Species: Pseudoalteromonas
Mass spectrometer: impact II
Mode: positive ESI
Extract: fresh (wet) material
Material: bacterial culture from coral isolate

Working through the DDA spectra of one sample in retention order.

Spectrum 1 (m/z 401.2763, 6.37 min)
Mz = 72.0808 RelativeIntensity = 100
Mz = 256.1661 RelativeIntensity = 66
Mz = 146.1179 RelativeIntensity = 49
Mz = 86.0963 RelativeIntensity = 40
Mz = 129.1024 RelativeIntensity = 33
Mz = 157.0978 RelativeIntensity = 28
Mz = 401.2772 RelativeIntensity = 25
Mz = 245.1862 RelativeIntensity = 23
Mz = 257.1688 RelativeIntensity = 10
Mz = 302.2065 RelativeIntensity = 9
C19H37N4O5+; most likely C19H36N4O5 as [M+H]+. No structure assigned. Confidence 0.99.
Fragment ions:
- m/z 401.2772 C19H37N4O5+ precursor
- m/z 302.2065 C14H28N3O4+ (C5H9NO lost)
- m/z 256.1661 C12H22N3O3+ (C7H15NO2 lost)
- m/z 245.1862 C12H25N2O3+ (C7H12N2O2 lost)
- m/z 157.0978 C7H13N2O2+
- m/z 146.1179 C7H16NO2+
- m/z 129.1024 C6H13N2O+
- m/z 86.0963 C5H12N+
- m/z 72.0808 C4H10N+

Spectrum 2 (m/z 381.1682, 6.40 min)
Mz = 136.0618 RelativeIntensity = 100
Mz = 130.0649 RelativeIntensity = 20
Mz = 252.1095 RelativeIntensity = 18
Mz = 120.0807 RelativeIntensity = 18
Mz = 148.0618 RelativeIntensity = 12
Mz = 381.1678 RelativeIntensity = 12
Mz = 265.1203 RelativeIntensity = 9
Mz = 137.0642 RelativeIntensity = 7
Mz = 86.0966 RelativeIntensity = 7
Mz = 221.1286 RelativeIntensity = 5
Best formula C16H21FN6O4 as [M+H]+; not identified further.
Fragment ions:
- m/z 381.1678 C16H22FN6O4+ precursor
- m/z 148.0618 C6H6N5+
- m/z 136.0618 C5H6N5+
- m/z 130.0649 C9H8N+
- m/z 120.0807 C8H10N+
- m/z 86.0966 C5H12N+

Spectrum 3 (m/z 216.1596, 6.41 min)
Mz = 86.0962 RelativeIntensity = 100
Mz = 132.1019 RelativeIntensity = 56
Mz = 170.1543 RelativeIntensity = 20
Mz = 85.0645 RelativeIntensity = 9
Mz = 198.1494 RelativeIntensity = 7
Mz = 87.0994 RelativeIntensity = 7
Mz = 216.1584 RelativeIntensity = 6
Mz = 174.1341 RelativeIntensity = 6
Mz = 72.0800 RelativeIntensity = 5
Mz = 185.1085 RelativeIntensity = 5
C11H22NO3+; most likely C11H21NO3 as [M+H]+. No structure assigned. Class: Carboxylic acids and derivatives. Confidence 0.99.
Possible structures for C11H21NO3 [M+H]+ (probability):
- 4-methyl-2-(3-methylbutanoylamino)pentanoic acid, CC(C)CC(=O)NC(CC(C)C)C(=O)O (in silico) 5%
- 4-methyl-2-(2-methylbutanoylamino)pentanoic acid, CCC(C)C(=O)NC(CC(C)C)C(=O)O 5%
- none of these 90%
Fragment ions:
- m/z 216.1584 C11H22NO3+ precursor
- m/z 198.1494 C11H20NO2+ (H2O lost)
- m/z 170.1543 C10H20NO+ (CH2O2 lost)
- m/z 132.1019 C6H14NO2+ (C5H8O lost)
- m/z 86.0962 C5H12N+ (C6H10O3 lost)
- m/z 85.0645 C5H9O+ (C6H13NO2 lost)
- m/z 72.0800 C4H10N+ (C7H12O3 lost)

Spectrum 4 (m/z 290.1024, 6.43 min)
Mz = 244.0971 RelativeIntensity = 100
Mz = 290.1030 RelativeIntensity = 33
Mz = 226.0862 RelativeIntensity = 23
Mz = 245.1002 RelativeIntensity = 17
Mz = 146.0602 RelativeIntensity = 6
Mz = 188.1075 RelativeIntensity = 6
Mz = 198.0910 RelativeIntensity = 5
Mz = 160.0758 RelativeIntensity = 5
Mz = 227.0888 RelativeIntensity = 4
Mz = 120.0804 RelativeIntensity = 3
C15H16NO5+; most likely C15H15NO5 as [M+H]+. No structure assigned. Confidence 0.93.
Fragment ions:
- m/z 290.1030 C15H16NO5+ precursor
- m/z 244.0971 C14H14NO3+ (CH2O2 lost)
- m/z 226.0862 C14H12NO2+ (CH2O2 + H2O lost)
- m/z 198.0910 C13H12NO+ (C2H4O4 lost)
- m/z 188.1075 C12H14NO+ (C3H2O4 lost)
- m/z 160.0758 C10H10NO+ (C5H6O4 lost)
- m/z 146.0602 C9H8NO+ (C6H8O4 lost)

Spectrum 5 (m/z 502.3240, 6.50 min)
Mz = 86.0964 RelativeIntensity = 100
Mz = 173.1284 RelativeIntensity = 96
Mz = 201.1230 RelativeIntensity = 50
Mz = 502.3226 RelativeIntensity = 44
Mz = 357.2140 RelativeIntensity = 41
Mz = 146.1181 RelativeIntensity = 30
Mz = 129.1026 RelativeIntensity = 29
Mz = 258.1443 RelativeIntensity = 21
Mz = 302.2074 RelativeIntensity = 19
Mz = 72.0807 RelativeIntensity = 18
C23H44N5O7+; most likely C23H43N5O7 as [M+H]+. No structure assigned. Confidence 0.92.
Fragment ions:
- m/z 502.3226 C23H44N5O7+ precursor
- m/z 357.2140 C16H29N4O5+ (C7H15NO2 lost)
- m/z 302.2074 C14H28N3O4+
- m/z 258.1443 C11H20N3O4+
- m/z 201.1230 C9H17N2O3+
- m/z 173.1284 C8H17N2O2+
- m/z 146.1181 C7H16NO2+
- m/z 129.1026 C6H13N2O+
- m/z 86.0964 C5H12N+
- m/z 72.0807 C4H10N+

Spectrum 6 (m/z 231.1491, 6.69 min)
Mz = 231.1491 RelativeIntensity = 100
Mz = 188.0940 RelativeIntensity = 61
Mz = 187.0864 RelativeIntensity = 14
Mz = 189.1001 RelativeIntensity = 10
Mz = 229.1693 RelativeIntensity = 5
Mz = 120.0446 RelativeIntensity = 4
C14H19N2O+; most likely C14H18N2O as [M+H]+. No structure assigned. Confidence 0.98.
Fragment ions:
- m/z 231.1491 C14H19N2O+ precursor
- m/z 188.0940 C11H12N2O+•
- m/z 187.0864 C11H11N2O+ (C3H8 lost)
- m/z 120.0446 C7H6NO+ (C7H13N lost)

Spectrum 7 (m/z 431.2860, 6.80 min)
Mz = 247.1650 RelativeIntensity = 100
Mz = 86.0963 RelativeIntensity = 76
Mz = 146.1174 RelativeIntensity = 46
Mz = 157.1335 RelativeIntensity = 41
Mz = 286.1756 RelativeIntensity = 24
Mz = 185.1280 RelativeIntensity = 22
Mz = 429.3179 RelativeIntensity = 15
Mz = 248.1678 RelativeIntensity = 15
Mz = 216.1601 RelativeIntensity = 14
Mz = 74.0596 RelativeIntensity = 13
C20H39N4O6+; most likely C20H38N4O6 as [M+H]+. No structure assigned. Confidence 0.99.
Fragment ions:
- m/z 286.1756 C13H24N3O4+ (C7H15NO2 lost)
- m/z 247.1650 C11H23N2O4+ (C9H16N2O2 lost)
- m/z 216.1601 C11H22NO3+
- m/z 185.1280 C9H17N2O2+
- m/z 157.1335 C8H17N2O+
- m/z 146.1174 C7H16NO2+
- m/z 86.0963 C5H12N+
- m/z 74.0596 C3H8NO+

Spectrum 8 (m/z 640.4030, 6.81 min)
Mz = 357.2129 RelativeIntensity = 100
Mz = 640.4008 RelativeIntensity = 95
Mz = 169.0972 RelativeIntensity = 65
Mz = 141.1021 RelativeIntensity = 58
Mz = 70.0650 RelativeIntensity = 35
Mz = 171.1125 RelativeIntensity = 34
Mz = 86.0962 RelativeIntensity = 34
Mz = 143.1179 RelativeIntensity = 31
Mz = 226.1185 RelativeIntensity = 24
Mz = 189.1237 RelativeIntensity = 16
C30H54N7O8+; most likely C30H53N7O8 as [M+H]+. No structure assigned. Confidence 0.99.
Fragment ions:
- m/z 640.4008 C30H54N7O8+ precursor
- m/z 357.2129 C16H29N4O5+
- m/z 226.1185 C10H16N3O3+
- m/z 189.1237 C8H17N2O3+
- m/z 171.1125 C8H15N2O2+
- m/z 169.0972 C8H13N2O2+
- m/z 143.1179 C7H15N2O+
- m/z 141.1021 C7H13N2O+
- m/z 86.0962 C5H12N+
- m/z 70.0650 C4H8N+

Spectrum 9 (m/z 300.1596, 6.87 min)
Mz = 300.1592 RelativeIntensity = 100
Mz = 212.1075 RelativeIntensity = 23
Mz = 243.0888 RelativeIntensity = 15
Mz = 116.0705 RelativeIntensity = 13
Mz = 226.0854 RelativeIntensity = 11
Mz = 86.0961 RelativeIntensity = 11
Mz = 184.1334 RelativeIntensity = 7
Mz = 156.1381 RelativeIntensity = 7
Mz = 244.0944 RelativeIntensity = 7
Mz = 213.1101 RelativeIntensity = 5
Composition C18H22NO3+; not identified further. Confidence 0.97.
Fragment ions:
- m/z 300.1592 C18H22NO3+ precursor
- m/z 243.0888 C14H13NO3+•
- m/z 226.0854 C14H12NO2+ (C4H10O lost)
- m/z 212.1075 C14H14NO+ (C4H8O2 lost)
- m/z 184.1334 C10H18NO2+ (C8H4O lost)
- m/z 116.0705 C5H10NO2+ (C13H12O lost)
- m/z 86.0961 C5H12N+

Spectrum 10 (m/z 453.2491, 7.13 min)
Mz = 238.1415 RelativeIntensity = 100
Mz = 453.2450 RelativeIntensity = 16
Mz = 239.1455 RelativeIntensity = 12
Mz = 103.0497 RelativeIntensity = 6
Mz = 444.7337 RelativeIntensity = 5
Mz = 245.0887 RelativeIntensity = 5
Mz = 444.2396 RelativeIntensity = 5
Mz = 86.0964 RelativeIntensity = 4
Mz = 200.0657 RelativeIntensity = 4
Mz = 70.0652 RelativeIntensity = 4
Unknown.

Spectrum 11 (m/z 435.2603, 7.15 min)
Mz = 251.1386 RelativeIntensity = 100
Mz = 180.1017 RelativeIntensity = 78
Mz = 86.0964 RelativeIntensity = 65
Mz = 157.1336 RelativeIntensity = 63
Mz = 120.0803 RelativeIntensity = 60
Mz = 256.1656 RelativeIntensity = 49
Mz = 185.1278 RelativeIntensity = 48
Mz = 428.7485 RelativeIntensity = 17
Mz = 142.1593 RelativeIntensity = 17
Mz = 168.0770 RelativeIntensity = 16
C22H35N4O5+; most likely C22H34N4O5 as [M+H]+. No structure assigned. Class: Polypeptides. Confidence 0.99.
Possible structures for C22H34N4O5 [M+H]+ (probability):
- COC(=O)C(Cc1ccccc1)NC(=O)C(C)NC(=O)C(CC(C)C)NC(=O)C(C)N (in silico) 13%
- none of these 87%
Fragment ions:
- m/z 256.1656 C12H22N3O3+ (C10H13NO2 lost)
- m/z 251.1386 C13H19N2O3+ (C9H16N2O2 lost)
- m/z 185.1278 C9H17N2O2+
- m/z 180.1017 C10H14NO2+
- m/z 168.0770 C7H10N3O2+
- m/z 157.1336 C8H17N2O+
- m/z 142.1593 C9H20N+
- m/z 120.0803 C8H10N+
- m/z 86.0964 C5H12N+

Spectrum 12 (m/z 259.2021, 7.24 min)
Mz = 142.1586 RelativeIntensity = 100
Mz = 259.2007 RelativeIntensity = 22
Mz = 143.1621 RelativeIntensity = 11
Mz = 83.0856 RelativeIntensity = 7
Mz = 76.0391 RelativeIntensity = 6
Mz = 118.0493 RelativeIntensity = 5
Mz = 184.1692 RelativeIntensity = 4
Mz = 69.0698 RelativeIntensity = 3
Composition C13H27N2O3+; not identified further. Confidence 1.00.
Fragment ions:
- m/z 259.2007 C13H27N2O3+ precursor
- m/z 142.1586 C9H20N+ (C4H7NO3 lost)
- m/z 118.0493 C4H8NO3+ (C9H19N lost)
- m/z 83.0856 C6H11+ (C7H16N2O3 lost)
- m/z 76.0391 C2H6NO2+ (C11H21NO lost)

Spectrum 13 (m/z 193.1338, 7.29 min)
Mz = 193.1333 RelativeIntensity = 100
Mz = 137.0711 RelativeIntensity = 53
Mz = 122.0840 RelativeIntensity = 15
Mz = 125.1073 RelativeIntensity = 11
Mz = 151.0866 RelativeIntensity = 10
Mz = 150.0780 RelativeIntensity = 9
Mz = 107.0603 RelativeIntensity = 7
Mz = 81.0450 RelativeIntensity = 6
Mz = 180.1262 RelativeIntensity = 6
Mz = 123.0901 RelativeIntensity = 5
Composition C11H17N2O+; not identified further. Confidence 0.95.
Fragment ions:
- m/z 193.1333 C11H17N2O+ precursor
- m/z 180.1262 C10H16N2O+•
- m/z 151.0866 C8H11N2O+ (C3H6 lost)
- m/z 150.0780 C8H10N2O+•
- m/z 137.0711 C7H9N2O+ (C4H8 lost)
- m/z 125.1073 C7H13N2+ (C4H4O lost)
- m/z 122.0840 C7H10N2+•
- m/z 107.0603 C6H7N2+ (C5H10O lost)
- m/z 81.0450 C4H5N2+ (C7H12O lost)

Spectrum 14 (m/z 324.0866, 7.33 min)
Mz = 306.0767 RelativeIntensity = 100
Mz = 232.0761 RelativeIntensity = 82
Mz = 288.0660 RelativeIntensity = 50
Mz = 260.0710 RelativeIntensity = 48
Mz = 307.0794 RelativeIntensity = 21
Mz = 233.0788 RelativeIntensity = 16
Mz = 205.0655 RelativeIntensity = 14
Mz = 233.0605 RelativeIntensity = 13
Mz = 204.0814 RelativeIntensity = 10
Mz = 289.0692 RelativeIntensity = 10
C18H14NO5+; most likely C18H13NO5 as [M+H]+. No structure assigned. Confidence 0.99.
Fragment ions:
- m/z 306.0767 C18H12NO4+ (H2O lost)
- m/z 288.0660 C18H10NO3+ (2 H2O lost)
- m/z 260.0710 C17H10NO2+ (CH2O2 + H2O lost)
- m/z 233.0605 C16H9O2+ (C2H5NO3 lost)
- m/z 232.0761 C16H10NO+ (C2H4O4 lost)
- m/z 205.0655 C15H9O+ (C3H5NO4 lost)
- m/z 204.0814 C15H10N+ (C3H4O5 lost)

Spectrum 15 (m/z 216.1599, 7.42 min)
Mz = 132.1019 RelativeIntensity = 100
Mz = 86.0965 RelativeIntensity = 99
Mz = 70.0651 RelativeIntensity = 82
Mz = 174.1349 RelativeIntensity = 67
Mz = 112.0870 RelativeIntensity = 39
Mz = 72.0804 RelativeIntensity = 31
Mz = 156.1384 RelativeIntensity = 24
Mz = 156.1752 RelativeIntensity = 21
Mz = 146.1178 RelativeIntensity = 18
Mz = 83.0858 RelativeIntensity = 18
C11H22NO3+; most likely C11H21NO3 as [M+H]+. No structure assigned. Confidence 1.00.
Fragment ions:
- m/z 156.1384 C9H18NO+ (C2H4O2 lost)
- m/z 146.1178 C7H16NO2+ (C4H6O lost)
- m/z 132.1019 C6H14NO2+ (C5H8O lost)
- m/z 86.0965 C5H12N+ (C6H10O3 lost)
- m/z 83.0858 C6H11+ (C5H11NO3 lost)
- m/z 72.0804 C4H10N+ (C7H12O3 lost)
- m/z 70.0651 C4H8N+ (C7H14O3 lost)

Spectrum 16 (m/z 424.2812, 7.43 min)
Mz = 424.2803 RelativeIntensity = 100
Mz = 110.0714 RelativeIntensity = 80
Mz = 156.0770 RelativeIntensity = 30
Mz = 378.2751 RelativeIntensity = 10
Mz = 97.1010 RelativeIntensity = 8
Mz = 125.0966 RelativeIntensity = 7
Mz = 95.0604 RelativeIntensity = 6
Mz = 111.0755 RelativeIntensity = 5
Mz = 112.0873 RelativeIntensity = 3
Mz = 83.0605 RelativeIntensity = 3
C22H38N3O5+; most likely C22H37N3O5 as [M+H]+. No structure assigned. Confidence 0.98.
Possible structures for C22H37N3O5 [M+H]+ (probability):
- O=C(O)CCCCCCCCCCCCCCC(=O)NC(Cc1cnc[nH]1)C(=O)O (in silico) 13%
- CCCCCCCC(=O)OCCCCCCCC(=O)NC(Cc1cnc[nH]1)C(=O)O (in silico) 3%
- none of these 84%
Fragment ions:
- m/z 424.2803 C22H38N3O5+ precursor
- m/z 378.2751 C21H36N3O3+ (CH2O2 lost)
- m/z 156.0770 C6H10N3O2+
- m/z 125.0966 C8H13O+
- m/z 112.0873 C5H10N3+
- m/z 110.0714 C5H8N3+
- m/z 97.1010 C7H13+
- m/z 95.0604 C5H7N2+

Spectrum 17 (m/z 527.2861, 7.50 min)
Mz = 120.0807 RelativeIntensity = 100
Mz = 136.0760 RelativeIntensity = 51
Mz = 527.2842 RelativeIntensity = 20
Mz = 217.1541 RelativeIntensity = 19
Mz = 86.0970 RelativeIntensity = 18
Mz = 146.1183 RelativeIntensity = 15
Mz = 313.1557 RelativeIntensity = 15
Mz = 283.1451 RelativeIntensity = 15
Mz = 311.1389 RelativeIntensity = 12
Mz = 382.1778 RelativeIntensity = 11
C28H39N4O6+; most likely C28H38N4O6 as [M+H]+. No structure assigned. Confidence 0.99.
Fragment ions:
- m/z 527.2842 C28H39N4O6+ precursor
- m/z 313.1557 C18H21N2O3+
- m/z 311.1389 C18H19N2O3+
- m/z 283.1451 C17H19N2O2+
- m/z 217.1541 C10H21N2O3+
- m/z 146.1183 C7H16NO2+
- m/z 136.0760 C8H10NO+
- m/z 120.0807 C8H10N+
- m/z 86.0970 C5H12N+

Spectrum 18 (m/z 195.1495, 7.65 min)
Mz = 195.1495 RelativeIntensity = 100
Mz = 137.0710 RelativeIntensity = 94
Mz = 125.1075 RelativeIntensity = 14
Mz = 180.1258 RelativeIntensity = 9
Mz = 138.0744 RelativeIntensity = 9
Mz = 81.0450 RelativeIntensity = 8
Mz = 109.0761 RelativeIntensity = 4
Composition C11H19N2O+; not identified further. Confidence 0.92.
Fragment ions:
- m/z 195.1495 C11H19N2O+ precursor
- m/z 180.1258 C10H16N2O+•
- m/z 137.0710 C7H9N2O+ (C4H10 lost)
- m/z 125.1075 C7H13N2+ (C4H6O lost)
- m/z 109.0761 C6H9N2+ (C5H10O lost)
- m/z 81.0450 C4H5N2+ (C7H14O lost)

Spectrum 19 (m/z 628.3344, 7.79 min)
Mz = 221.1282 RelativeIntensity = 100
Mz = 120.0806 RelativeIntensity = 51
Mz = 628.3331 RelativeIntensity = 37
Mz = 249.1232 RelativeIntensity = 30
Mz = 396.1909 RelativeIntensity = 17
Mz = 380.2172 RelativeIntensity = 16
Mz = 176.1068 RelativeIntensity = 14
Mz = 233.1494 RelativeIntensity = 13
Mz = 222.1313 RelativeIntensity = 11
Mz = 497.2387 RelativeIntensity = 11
C32H46N5O8+; most likely C32H45N5O8 as [M+H]+. No structure assigned. Confidence 0.99.
Possible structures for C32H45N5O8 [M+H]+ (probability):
- CC(C)CC(NC(=O)C(NC(=O)C(Cc1ccccc1)NC(=O)C(Cc1ccccc1)NC(=O)C(N)C(C)O)C(C)O)C(=O)O (in silico) 9%
- CCC(C)C(NC(=O)C(NC(=O)C(Cc1ccccc1)NC(=O)C(Cc1ccccc1)NC(=O)C(N)C(C)O)C(C)O)C(=O)O (in silico) 8%
- none of these 83%
Fragment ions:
- m/z 628.3331 C32H46N5O8+ precursor
- m/z 497.2387 C26H33N4O6+ (C6H13NO2 lost)
- m/z 396.1909 C22H26N3O4+
- m/z 380.2172 C19H30N3O5+
- m/z 249.1232 C13H17N2O3+
- m/z 233.1494 C10H21N2O4+
- m/z 221.1282 C12H17N2O2+
- m/z 176.1068 C11H14NO+
- m/z 120.0806 C8H10N+

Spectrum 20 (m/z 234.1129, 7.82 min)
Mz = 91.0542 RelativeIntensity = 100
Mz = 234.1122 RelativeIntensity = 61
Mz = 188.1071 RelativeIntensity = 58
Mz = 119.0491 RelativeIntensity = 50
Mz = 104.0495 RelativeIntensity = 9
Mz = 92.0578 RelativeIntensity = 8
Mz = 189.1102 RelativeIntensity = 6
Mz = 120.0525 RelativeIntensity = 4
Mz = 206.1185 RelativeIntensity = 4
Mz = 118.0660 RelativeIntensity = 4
C13H16NO3+; most likely C13H15NO3 as [M+H]+. No structure assigned. Confidence 0.83.
Fragment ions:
- m/z 234.1122 C13H16NO3+ precursor
- m/z 188.1071 C12H14NO+ (CH2O2 lost)
- m/z 119.0491 C8H7O+ (C5H9NO2 lost)
- m/z 104.0495 C7H6N+ (C6H10O3 lost)
- m/z 91.0542 C7H7+ (C6H9NO3 lost)

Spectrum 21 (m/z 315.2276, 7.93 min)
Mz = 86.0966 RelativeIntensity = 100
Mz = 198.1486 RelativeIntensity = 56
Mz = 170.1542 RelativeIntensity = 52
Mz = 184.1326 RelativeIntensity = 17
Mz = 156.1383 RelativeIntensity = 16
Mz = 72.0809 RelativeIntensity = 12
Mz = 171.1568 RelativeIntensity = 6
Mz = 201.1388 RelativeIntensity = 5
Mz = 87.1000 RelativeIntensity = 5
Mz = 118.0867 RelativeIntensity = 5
C16H31N2O4+; most likely C16H30N2O4 as [M+H]+. No structure assigned. Confidence 0.99.
Fragment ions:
- m/z 201.1388 C13H17N2+ (C3H14O4 lost)
- m/z 198.1486 C11H20NO2+ (C5H11NO2 lost)
- m/z 184.1326 C10H18NO2+ (C6H13NO2 lost)
- m/z 170.1542 C10H20NO+ (C6H11NO3 lost)
- m/z 156.1383 C9H18NO+ (C7H13NO3 lost)
- m/z 118.0867 C5H12NO2+ (C11H19NO2 lost)
- m/z 86.0966 C5H12N+
- m/z 72.0809 C4H10N+

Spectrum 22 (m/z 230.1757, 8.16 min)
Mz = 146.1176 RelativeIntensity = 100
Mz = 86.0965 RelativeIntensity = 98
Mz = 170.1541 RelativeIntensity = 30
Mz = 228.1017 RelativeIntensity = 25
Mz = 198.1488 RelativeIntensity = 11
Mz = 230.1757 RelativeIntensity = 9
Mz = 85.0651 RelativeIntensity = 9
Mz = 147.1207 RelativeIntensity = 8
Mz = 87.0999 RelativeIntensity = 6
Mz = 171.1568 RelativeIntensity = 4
C12H24NO3+; most likely C12H23NO3 as [M+H]+. No structure assigned. Confidence 0.98.
Possible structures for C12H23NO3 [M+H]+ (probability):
- methyl 4-methyl-2-(pentanoylamino)pentanoate, CCCCC(=O)NC(CC(C)C)C(=O)OC 10%
- none of these 90%
Fragment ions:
- m/z 230.1757 C12H24NO3+ precursor
- m/z 198.1488 C11H20NO2+ (CH4O lost)
- m/z 170.1541 C10H20NO+ (C2H4O2 lost)
- m/z 146.1176 C7H16NO2+ (C5H8O lost)
- m/z 86.0965 C5H12N+ (C7H12O3 lost)
- m/z 85.0651 C5H9O+ (C7H15NO2 lost)

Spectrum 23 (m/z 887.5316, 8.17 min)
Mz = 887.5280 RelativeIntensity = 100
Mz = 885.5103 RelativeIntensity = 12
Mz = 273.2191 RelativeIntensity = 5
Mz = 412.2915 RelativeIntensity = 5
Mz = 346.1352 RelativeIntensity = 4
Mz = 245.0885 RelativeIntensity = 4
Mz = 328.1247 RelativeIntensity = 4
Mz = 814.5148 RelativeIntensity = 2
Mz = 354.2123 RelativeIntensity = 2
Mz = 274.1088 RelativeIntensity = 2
Unknown.

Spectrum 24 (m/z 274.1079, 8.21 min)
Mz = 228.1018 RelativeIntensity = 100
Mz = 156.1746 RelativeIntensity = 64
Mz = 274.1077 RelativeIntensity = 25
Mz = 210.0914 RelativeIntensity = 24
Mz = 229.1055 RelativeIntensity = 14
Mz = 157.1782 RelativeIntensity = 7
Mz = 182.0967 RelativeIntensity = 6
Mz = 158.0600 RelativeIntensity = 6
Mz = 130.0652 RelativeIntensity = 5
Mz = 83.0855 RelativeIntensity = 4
C15H16NO4+; most likely C15H15NO4 as [M+H]+. No structure assigned. Confidence 0.96.
Fragment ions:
- m/z 274.1077 C15H16NO4+ precursor
- m/z 228.1018 C14H14NO2+ (CH2O2 lost)
- m/z 210.0914 C14H12NO+ (CH2O2 + H2O lost)
- m/z 182.0967 C13H12N+ (C2H4O4 lost)
- m/z 158.0600 C10H8NO+ (C5H8O3 lost)
- m/z 130.0652 C9H8N+ (C6H8O4 lost)
- m/z 83.0855 C6H11+ (C9H5NO4 lost)

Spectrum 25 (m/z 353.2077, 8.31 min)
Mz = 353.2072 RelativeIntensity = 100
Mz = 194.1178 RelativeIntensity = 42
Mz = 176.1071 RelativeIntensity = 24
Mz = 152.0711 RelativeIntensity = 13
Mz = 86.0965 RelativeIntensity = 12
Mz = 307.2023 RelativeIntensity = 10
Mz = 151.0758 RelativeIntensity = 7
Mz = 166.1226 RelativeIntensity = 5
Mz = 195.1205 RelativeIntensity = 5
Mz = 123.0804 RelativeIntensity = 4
C18H29N2O5+; most likely C18H28N2O5 as [M+H]+. No structure assigned. Confidence 0.81.
Fragment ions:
- m/z 353.2072 C18H29N2O5+ precursor
- m/z 307.2023 C17H27N2O3+ (CH2O2 lost)
- m/z 194.1178 C11H16NO2+ (C7H13NO3 lost)
- m/z 176.1071 C11H14NO+ (C7H15NO4 lost)
- m/z 166.1226 C10H16NO+ (C8H13NO4 lost)
- m/z 152.0711 C8H10NO2+
- m/z 151.0758 C9H11O2+
- m/z 123.0804 C8H11O+
- m/z 86.0965 C5H12N+

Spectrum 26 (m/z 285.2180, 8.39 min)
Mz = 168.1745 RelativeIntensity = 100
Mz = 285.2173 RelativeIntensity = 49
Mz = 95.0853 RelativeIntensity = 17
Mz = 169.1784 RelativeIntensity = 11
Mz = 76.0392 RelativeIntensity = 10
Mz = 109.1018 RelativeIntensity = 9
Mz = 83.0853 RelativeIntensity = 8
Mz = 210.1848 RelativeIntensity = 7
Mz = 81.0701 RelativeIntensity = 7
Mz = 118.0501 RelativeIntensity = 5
C15H29N2O3+; most likely C15H28N2O3 as [M+H]+. No structure assigned. Class: Carboxylic acids and derivatives. Confidence 0.92.
Fragment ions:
- m/z 285.2173 C15H29N2O3+ precursor
- m/z 210.1848 C13H24NO+ (C2H5NO2 lost)
- m/z 168.1745 C11H22N+ (C4H7NO3 lost)
- m/z 118.0501 C4H8NO3+ (C11H21N lost)
- m/z 109.1018 C8H13+ (C7H16N2O3 lost)
- m/z 95.0853 C7H11+ (C8H18N2O3 lost)
- m/z 83.0853 C6H11+
- m/z 81.0701 C6H9+
- m/z 76.0392 C2H6NO2+

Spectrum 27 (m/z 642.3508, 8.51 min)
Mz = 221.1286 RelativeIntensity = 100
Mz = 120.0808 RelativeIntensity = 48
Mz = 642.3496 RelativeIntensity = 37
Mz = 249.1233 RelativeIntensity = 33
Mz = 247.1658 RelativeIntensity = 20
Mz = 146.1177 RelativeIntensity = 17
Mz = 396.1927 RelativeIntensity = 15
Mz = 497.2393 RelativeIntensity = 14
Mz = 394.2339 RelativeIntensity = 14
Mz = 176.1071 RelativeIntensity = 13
C33H48N5O8+; most likely C33H47N5O8 as [M+H]+. No structure assigned. Class: Polypeptides. Confidence 0.99.
Fragment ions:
- m/z 642.3496 C33H48N5O8+ precursor
- m/z 497.2393 C26H33N4O6+ (C7H15NO2 lost)
- m/z 396.1927 C22H26N3O4+
- m/z 394.2339 C20H32N3O5+
- m/z 249.1233 C13H17N2O3+
- m/z 247.1658 C11H23N2O4+
- m/z 221.1286 C12H17N2O2+
- m/z 176.1071 C11H14NO+
- m/z 146.1177 C7H16NO2+
- m/z 120.0808 C8H10N+

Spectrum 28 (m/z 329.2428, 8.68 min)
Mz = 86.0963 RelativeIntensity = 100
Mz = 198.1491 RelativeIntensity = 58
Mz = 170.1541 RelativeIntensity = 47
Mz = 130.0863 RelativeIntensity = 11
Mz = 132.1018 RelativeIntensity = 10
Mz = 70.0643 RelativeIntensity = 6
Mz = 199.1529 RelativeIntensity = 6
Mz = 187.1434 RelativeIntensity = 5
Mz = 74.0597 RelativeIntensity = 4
C17H33N2O4+; most likely C17H32N2O4 as [M+H]+. No structure assigned. Confidence 0.99.
Fragment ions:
- m/z 198.1491 C11H20NO2+ (C6H13NO2 lost)
- m/z 187.1434 C9H19N2O2+ (C8H14O2 lost)
- m/z 170.1541 C10H20NO+ (C7H13NO3 lost)
- m/z 132.1018 C6H14NO2+ (C11H19NO2 lost)
- m/z 130.0863 C6H12NO2+ (C11H21NO2 lost)
- m/z 86.0963 C5H12N+
- m/z 74.0597 C3H8NO+
- m/z 70.0643 C4H8N+

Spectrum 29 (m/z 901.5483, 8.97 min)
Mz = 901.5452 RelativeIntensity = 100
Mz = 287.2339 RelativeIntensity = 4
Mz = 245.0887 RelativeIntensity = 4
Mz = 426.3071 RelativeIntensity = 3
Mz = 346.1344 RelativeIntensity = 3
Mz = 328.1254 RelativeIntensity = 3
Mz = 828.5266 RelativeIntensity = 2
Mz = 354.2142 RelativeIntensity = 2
No confident match or formula.

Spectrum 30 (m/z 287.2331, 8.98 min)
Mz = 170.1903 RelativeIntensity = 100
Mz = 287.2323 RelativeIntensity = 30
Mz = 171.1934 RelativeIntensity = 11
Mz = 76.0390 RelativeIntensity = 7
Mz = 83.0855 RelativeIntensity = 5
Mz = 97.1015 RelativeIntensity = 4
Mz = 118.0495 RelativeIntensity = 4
Composition C15H31N2O3+; not identified further. Confidence 1.00.
Fragment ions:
- m/z 287.2323 C15H31N2O3+ precursor
- m/z 170.1903 C11H24N+ (C4H7NO3 lost)
- m/z 83.0855 C6H11+
- m/z 76.0390 C2H6NO2+
